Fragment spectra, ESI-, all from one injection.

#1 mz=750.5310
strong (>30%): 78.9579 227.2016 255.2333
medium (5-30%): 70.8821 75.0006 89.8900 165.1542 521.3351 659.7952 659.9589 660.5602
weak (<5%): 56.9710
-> C39H77NO10P-; most likely C38H76NO8P as [M+HCOO]-. No structure assigned. Class: Glycerophospholipids. (p = 0.91). tR 8.1 min. Energy setting: 30.
Assigned peaks: m/z 227.2016 C14H27O2-; m/z 255.2333 C16H31O2-

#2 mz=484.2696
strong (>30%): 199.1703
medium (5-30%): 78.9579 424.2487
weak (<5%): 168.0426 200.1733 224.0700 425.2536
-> [M+HCOO]- of LPC 12:0, C20H42NO7P (rule-based lipid annotation). tR 5.6 min. Energy setting: 30.
Assigned peaks: m/z 199.1703 C12H23O2-; m/z 224.0700 C7H15NO5P-; m/z 424.2487 C19H39NO7P- (loss of C2H4O2)

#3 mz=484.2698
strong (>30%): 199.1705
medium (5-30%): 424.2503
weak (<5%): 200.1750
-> Lipid: LPC 12:0 (C20H42NO7P, [M+HCOO]-). tR 5.4 min. Energy setting: 30.
Assigned peaks: m/z 199.1705 C12H23O2-; m/z 424.2503 C19H39NO7P- (loss of C2H4O2)

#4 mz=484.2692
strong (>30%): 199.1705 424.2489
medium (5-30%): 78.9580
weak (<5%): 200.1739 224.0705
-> lysophosphatidylcholine; LPC 12:0; C20H42NO7P; [M+HCOO]-. tR 5.5 min. Energy setting: 30.
Assigned peaks: m/z 199.1705 C12H23O2-; m/z 424.2489 C19H39NO7P- (loss of C2H4O2)

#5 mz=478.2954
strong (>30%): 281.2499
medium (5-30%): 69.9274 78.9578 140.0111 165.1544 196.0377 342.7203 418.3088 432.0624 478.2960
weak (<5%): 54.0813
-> Level 3: LPE 18:1 | C23H46NO7P | [M-H]-. tR 8.2 min. Energy setting: 30.
Assigned peaks: m/z 281.2499 C18H33O2- (loss of C5H12NO5P); m/z 478.2960 precursor

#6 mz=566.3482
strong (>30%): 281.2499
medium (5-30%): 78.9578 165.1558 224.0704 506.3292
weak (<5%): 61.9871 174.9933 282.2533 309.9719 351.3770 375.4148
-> Fragments are those of a lysophosphatidylcholine. Mass fits LPC 18:1, C26H52NO7P, as [M+HCOO]-. Double-bond position and branching are not determined. tR 8.3 min. Energy setting: 30.
Assigned peaks: m/z 224.0704 C7H15NO5P-; m/z 281.2499 C18H33O2-; m/z 506.3292 C25H49NO7P- (loss of C2H4O2)

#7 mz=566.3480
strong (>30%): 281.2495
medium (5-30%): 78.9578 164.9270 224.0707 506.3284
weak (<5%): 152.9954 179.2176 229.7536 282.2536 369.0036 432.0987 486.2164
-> lysophosphatidylcholine; LPC 18:1; C26H52NO7P; [M+HCOO]-. Double-bond position and branching are not determined. tR 8.1 min. Energy setting: 30.
Assigned peaks: m/z 224.0707 C7H15NO5P-; m/z 281.2495 C18H33O2-; m/z 506.3284 C25H49NO7P- (loss of C2H4O2)

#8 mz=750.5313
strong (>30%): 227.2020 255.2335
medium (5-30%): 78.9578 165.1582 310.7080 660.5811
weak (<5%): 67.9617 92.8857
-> C39H77NO10P-; most likely C38H76NO8P as [M+HCOO]-. No structure assigned. Class: Glycerophospholipids. (p = 0.93). tR 8.2 min. Energy setting: 30.
Assigned peaks: m/z 227.2020 C14H27O2-; m/z 255.2335 C16H31O2-

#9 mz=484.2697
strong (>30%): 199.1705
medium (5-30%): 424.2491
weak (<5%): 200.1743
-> [M+HCOO]- of LPC 12:0, C20H42NO7P (rule-based lipid annotation). tR 5.2 min. Energy setting: 30.
Assigned peaks: m/z 199.1705 C12H23O2-; m/z 424.2491 C19H39NO7P- (loss of C2H4O2)

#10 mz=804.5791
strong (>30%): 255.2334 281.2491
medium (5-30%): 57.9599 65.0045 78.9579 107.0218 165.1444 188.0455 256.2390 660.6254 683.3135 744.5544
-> PC 16:0_18:1, C42H82NO8P, [M+HCOO]-; phosphatidylcholine by its class-specific fragments. tR 8.1 min. Energy setting: 30.
Assigned peaks: m/z 255.2334 C16H31O2-; m/z 281.2491 C18H33O2-; m/z 744.5544 C41H79NO8P- (loss of C2H4O2)

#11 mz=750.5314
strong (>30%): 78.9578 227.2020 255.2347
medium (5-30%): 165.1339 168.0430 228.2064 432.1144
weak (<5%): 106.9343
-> C39H77NO10P-; most likely C38H76NO8P as [M+HCOO]-. No structure assigned. Class: Glycerophospholipids. (p = 0.94). tR 8.4 min. Energy setting: 30.
Assigned peaks: m/z 168.0430 C4H11NO4P-; m/z 227.2020 C14H27O2-; m/z 255.2347 C16H31O2-

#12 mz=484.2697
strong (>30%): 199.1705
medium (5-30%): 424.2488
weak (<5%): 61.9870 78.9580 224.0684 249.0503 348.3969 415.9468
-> Fragments are those of a lysophosphatidylcholine. Mass fits LPC 12:0, C20H42NO7P, as [M+HCOO]-. tR 5.7 min. Energy setting: 30.
Assigned peaks: m/z 199.1705 C12H23O2-; m/z 424.2488 C19H39NO7P- (loss of C2H4O2)

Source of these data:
Sample origin: Homo sapiens
MS platform: Thermo Q Exactive Orbitrap
Preparation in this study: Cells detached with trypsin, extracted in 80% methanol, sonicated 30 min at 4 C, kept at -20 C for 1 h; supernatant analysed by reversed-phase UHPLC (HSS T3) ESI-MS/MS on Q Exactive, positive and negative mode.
Strain: 5637 bladder cancer cell line
Time: 24 h
Material: cultured cells
Method: negative mode, reversed phase
Run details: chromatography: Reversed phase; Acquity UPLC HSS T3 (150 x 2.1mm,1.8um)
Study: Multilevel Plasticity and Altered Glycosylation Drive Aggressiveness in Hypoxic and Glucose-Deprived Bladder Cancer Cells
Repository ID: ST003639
